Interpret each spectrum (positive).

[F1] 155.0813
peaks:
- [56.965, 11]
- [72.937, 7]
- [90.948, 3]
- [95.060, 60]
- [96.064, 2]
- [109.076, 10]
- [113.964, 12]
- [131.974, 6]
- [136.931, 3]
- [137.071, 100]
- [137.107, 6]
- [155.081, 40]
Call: Likely formula C7H10N2O2 ([M+H]+, ion C7H11N2O2+). tR 0.4 min.
Peaks:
- 155.081 C7H11N2O2+ (precursor)
- 137.071 C7H9N2O+ loss of H2O
- 109.076 C6H9N2+ loss of CH2O2
- 95.060 C5H7N2+ loss of C2H4O2

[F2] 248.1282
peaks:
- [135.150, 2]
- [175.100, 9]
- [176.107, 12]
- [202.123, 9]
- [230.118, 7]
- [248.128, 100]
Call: Likely formula C14H17NO3 ([M+H]+, ion C14H18NO3+). tR 0.6 min.
Peaks:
- 248.128 C14H18NO3+ (precursor)
- 230.118 C14H16NO2+ loss of H2O
- 202.123 C13H16NO+ loss of CH2O2
- 176.107 C11H14NO+ loss of C3H4O2
- 175.100 C11H13NO+•
Ranked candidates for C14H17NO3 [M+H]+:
- 3-Methyl-2-(1-oxoisoindolin-2-yl)pentanoic acid, CCC(C)C(C(=O)O)N1Cc2ccccc2C1=O: 0.07
- 2-ethyl-5-hydroxy-1,4,7-trimethylindole-3-carboxylic acid, CCc1c(C(=O)O)c2c(C)c(O)cc(C)c2n1C: 0.03
- other: 0.90

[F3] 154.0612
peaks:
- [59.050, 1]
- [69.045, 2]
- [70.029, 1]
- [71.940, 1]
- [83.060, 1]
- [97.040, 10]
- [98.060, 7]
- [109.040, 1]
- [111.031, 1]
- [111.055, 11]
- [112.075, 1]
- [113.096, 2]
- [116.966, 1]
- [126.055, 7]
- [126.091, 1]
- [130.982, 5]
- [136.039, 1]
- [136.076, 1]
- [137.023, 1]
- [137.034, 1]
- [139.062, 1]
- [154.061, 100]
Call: Likely formula C6H7N3O2 ([M+H]+, ion C6H8N3O2+). tR 0.6 min.
Peaks:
- 154.061 C6H8N3O2+ (precursor)
- 137.034 C6H5N2O2+ loss of NH3
- 111.055 C5H7N2O+ loss of HNCO
- 111.031 C5H5NO2+•
- 109.040 C5H5N2O+ loss of CH3NO
- 98.060 C5H8NO+ loss of CN2O
- 97.040 C4H5N2O+ loss of C2H3NO
- 83.060 C4H7N2+ loss of C2HNO2
- 70.029 C3H4NO+ loss of C3H4N2O
- 69.045 C3H5N2+ loss of C3H3NO2
- 59.050 C3H7O+ loss of C3HN3O

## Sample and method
Source given for the study: environmental samples
Acquired on: Q Exactive
Method: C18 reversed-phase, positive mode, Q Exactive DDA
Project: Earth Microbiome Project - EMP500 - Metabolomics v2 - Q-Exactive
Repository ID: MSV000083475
